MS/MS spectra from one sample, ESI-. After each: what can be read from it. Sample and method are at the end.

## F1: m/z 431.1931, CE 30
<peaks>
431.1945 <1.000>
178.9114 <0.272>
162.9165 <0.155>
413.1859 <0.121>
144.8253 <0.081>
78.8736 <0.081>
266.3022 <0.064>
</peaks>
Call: Not annotated. Retention 5.4 min.

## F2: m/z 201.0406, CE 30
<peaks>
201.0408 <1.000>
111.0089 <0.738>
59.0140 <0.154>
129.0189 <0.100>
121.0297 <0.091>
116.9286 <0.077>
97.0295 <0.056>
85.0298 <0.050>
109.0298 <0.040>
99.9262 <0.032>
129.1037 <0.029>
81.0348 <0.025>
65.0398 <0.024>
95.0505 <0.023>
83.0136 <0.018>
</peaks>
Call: The ion is C8H9O6-. Confidence 1.00. Retention 5.3 min.
Annotated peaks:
59.0140 = C2H3O2-
85.0298 = C4H5O2-
97.0295 = C5H5O2-
109.0298 = C6H5O2-
111.0089 = C5H3O3-
121.0297 = C7H5O2-
129.0189 = C5H5O4-
201.0408 = C8H9O6- (precursor)

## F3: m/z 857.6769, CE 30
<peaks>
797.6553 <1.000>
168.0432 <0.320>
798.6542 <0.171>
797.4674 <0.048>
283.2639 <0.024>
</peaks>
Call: Lipid: SM 42:2;O2 (C47H93N2O6P, [M+HCOO]-). Retention 5.4 min.
Annotated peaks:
168.0432 = C4H11NO4P-
797.6553 = C46H90N2O6P-

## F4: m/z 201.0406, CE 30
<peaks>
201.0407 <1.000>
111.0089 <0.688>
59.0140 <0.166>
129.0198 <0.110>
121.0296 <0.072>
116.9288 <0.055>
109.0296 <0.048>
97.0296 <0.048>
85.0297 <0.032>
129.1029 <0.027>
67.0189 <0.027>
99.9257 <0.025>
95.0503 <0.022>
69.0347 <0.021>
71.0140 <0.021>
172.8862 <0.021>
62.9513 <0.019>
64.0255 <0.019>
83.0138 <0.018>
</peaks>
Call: The ion is C8H9O6-. Confidence 1.00. Retention 5.4 min.
Annotated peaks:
59.0140 = C2H3O2-
85.0297 = C4H5O2-
97.0296 = C5H5O2-
109.0296 = C6H5O2-
111.0089 = C5H3O3-
121.0296 = C7H5O2-
129.0198 = C5H5O4-
201.0407 = C8H9O6- (precursor)

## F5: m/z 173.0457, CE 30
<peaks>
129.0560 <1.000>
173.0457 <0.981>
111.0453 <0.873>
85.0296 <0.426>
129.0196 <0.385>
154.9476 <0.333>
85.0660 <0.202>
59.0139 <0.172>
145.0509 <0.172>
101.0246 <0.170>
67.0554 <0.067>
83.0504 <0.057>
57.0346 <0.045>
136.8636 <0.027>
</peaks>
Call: The ion is C7H9O5-. Confidence 1.00. Retention 5.4 min.
Annotated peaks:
57.0346 = C3H5O-
59.0139 = C2H3O2-
67.0554 = C5H7-
83.0504 = C5H7O-
85.0296 = C4H5O2-
85.0660 = C5H9O-
101.0246 = C4H5O3-
111.0453 = C6H7O2-
129.0196 = C5H5O4-
129.0560 = C6H9O3-
145.0509 = C6H9O4-
173.0457 = C7H9O5- (precursor)

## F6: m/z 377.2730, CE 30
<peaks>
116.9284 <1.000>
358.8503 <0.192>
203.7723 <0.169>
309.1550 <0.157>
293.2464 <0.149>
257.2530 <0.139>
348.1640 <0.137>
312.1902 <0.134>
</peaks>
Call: Unassigned. Retention 5.4 min.

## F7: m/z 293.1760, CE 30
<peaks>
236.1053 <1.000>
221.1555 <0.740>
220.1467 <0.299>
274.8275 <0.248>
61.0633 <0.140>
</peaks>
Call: Ion C17H25O4-, likely [M-H]- of C17H26O4; structure open. Confidence 0.98. Retention 5.4 min.
Annotated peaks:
220.1467 = C14H20O2-•
221.1555 = C14H21O2-
236.1053 = C13H16O4-•

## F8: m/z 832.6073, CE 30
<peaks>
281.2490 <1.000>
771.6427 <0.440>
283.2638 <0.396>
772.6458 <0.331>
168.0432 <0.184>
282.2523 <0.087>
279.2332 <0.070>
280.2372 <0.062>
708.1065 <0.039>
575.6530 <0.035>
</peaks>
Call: [M+HCOO]- of PC 36:1, C44H86NO8P. Confidence 0.97. Retention 5.3 min.
Annotated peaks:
168.0432 = C4H11NO4P-
279.2332 = C18H31O2-
281.2490 = C18H33O2-
283.2638 = C18H35O2-

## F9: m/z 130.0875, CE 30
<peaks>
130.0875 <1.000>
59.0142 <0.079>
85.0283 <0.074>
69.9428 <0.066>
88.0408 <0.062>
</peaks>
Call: Ion C6H12NO2-, likely [M-H]- of C6H13NO2; structure open. Confidence 0.91. Retention 5.3 min.
Annotated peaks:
59.0142 = C2H3O2-
88.0408 = C3H6NO2-
130.0875 = C6H12NO2- (precursor)

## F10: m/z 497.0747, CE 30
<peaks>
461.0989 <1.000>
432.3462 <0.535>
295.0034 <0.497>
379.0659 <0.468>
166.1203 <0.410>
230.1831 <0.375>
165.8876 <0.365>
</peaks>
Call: Unassigned. Retention 5.4 min.

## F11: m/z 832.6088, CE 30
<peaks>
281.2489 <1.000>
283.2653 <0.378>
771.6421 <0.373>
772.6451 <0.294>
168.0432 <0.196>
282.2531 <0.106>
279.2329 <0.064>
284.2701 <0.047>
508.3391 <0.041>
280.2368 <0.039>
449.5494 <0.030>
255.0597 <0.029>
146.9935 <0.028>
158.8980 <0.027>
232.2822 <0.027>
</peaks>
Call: [M+HCOO]- of PC 36:1, C44H86NO8P. Confidence 0.98. Retention 5.4 min.
Annotated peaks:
168.0432 = C4H11NO4P-
279.2329 = C18H31O2-
281.2489 = C18H33O2-
283.2653 = C18H35O2-

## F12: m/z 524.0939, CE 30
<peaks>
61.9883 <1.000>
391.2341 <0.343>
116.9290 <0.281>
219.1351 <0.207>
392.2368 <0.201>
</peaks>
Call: No annotation. Retention 5.4 min.

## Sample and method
Organism or sample type: Chryseobacterium timonianum
Acquired on: Thermo Orbitrap Exploris 120
This injection: material: sterilized milk culture; treatment: psychrophilic isolate inoculated, 6.5 C for 10 days; group: psychrophile; strain: isolate G5; method: negative ion mode; chromatography: Reversed phase; ACQUITY UPLC HSS T3 (150 x 2.1mm,1.8um)
Dataset: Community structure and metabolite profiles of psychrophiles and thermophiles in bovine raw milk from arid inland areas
